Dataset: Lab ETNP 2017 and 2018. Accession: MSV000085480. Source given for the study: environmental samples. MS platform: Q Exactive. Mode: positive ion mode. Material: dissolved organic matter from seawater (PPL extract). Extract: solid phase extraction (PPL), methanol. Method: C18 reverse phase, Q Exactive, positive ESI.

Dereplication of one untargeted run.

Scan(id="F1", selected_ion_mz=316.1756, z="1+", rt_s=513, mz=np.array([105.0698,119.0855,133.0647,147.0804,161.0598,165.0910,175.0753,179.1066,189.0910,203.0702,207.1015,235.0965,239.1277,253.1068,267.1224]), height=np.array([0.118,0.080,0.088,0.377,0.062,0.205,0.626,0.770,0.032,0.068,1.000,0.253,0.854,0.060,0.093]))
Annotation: The ion is C15H26NO6+. Estimated probability 1.00.
Peak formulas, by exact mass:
- 105.0698 C8H9+
- 119.0855 C9H11+
- 133.0647 C9H9O+
- 147.0804 C10H11O+
- 161.0598 C10H9O2+
- 165.0910 C10H13O2+
- 179.1066 C11H15O2+
- 203.0702 C12H11O3+
- 207.1015 C12H15O3+
- 235.0965 C13H15O4+ loss of C2H11NO2
- 239.1277 C13H19O4+ loss of C2H7NO2
- 253.1068 C13H17O5+ loss of C2H9NO
- 267.1224 C14H19O5+ loss of CH7NO

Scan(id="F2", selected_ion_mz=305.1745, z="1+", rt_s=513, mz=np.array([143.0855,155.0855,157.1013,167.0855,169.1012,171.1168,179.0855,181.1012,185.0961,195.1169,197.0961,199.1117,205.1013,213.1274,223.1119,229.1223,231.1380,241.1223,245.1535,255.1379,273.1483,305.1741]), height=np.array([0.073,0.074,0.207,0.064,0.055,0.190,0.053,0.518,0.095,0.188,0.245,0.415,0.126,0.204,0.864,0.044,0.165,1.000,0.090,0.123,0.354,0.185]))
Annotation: The ion is C18H25O4+. Estimated probability 1.00.
Peak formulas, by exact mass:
- 143.0855 C11H11+
- 155.0855 C12H11+
- 157.1013 C12H13+
- 167.0855 C13H11+
- 169.1012 C13H13+
- 171.1168 C13H15+
- 185.0961 C13H13O+
- 195.1169 C15H15+
- 199.1117 C14H15O+
- 205.1013 C16H13+
- 213.1274 C15H17O+ loss of C3H8O3
- 223.1119 C16H15O+ loss of C2H10O3
- 229.1223 C15H17O2+ loss of C3H8O2
- 231.1380 C15H19O2+ loss of C3H6O2
- 241.1223 C16H17O2+ loss of C2H8O2
- 245.1535 C16H21O2+ loss of C2H4O2
- 255.1379 C17H19O2+ loss of CH6O2
- 273.1483 C17H21O3+ loss of CH4O
- 305.1741 C18H25O4+ (precursor)

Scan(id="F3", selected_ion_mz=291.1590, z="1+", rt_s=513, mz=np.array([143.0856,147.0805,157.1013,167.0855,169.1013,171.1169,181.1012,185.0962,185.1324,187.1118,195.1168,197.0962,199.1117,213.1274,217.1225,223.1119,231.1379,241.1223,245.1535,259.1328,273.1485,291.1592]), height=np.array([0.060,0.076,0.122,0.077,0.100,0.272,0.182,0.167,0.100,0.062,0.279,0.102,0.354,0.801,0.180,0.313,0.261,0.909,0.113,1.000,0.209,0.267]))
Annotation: The ion is C17H23O4+. Estimated probability 1.00.
Peak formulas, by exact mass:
- 143.0856 C11H11+
- 147.0805 C10H11O+
- 157.1013 C12H13+
- 169.1013 C13H13+
- 171.1169 C13H15+
- 181.1012 C14H13+
- 185.0962 C13H13O+
- 185.1324 C14H17+
- 187.1118 C13H15O+
- 195.1168 C15H15+ loss of C2H8O4
- 197.0962 C14H13O+ loss of C3H10O3
- 199.1117 C14H15O+ loss of C3H8O3
- 213.1274 C15H17O+ loss of C2H6O3
- 217.1225 C14H17O2+ loss of C3H6O2
- 223.1119 C16H15O+ loss of CH8O3
- 231.1379 C15H19O2+ loss of C2H4O2
- 241.1223 C16H17O2+ loss of CH6O2
- 245.1535 C16H21O2+ loss of CH2O2
- 259.1328 C16H19O3+ loss of CH4O
- 273.1485 C17H21O3+ loss of H2O
- 291.1592 C17H23O4+ (precursor)

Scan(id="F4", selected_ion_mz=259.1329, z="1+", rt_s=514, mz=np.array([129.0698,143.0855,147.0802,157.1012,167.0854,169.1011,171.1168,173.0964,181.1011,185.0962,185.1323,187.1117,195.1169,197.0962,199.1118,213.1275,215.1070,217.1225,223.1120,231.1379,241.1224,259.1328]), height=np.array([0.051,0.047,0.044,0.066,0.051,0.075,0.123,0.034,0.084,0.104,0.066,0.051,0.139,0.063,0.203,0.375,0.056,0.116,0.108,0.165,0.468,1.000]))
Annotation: The ion is C16H19O3+. Estimated probability 1.00. Possibly an in-source product of F3.
Peak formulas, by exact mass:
- 129.0698 C10H9+
- 143.0855 C11H11+
- 147.0802 C10H11O+
- 157.1012 C12H13+
- 167.0854 C13H11+ loss of C3H8O3
- 169.1011 C13H13+ loss of C3H6O3
- 171.1168 C13H15+ loss of C3H4O3
- 173.0964 C12H13O+ loss of C4H6O2
- 181.1011 C14H13+ loss of C2H6O3
- 185.0962 C13H13O+ loss of C3H6O2
- 185.1323 C14H17+ loss of C2H2O3
- 187.1117 C13H15O+ loss of C3H4O2
- 195.1169 C15H15+ loss of CH2O2 + H2O
- 197.0962 C14H13O+ loss of C2H6O2
- 199.1118 C14H15O+ loss of C2H4O2
- 213.1275 C15H17O+ loss of CH2O2
- 215.1070 C14H15O2+ loss of C2H4O
- 217.1225 C14H17O2+ loss of C2H2O
- 223.1120 C16H15O+ loss of 2 H2O
- 231.1379 C15H19O2+ loss of CO
- 241.1224 C16H17O2+ loss of H2O
- 259.1328 C16H19O3+ (precursor)

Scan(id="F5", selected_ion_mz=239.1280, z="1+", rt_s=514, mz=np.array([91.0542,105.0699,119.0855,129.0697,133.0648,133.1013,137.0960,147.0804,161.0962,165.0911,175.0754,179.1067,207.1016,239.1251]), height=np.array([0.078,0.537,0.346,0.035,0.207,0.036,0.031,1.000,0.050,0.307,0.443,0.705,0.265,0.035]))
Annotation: The ion is C13H19O4+. Estimated probability 1.00. May be an in-source fragment of F1.
Peak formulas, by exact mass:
- 91.0542 C7H7+
- 105.0699 C8H9+
- 119.0855 C9H11+
- 133.0648 C9H9O+
- 147.0804 C10H11O+ loss of C3H8O3
- 161.0962 C11H13O+ loss of C2H6O3
- 165.0911 C10H13O2+ loss of C3H6O2
- 175.0754 C11H11O2+ loss of C2H8O2
- 179.1067 C11H15O2+ loss of C2H4O2
- 207.1016 C12H15O3+ loss of CH4O
- 239.1251 C13H19O4+ (precursor)
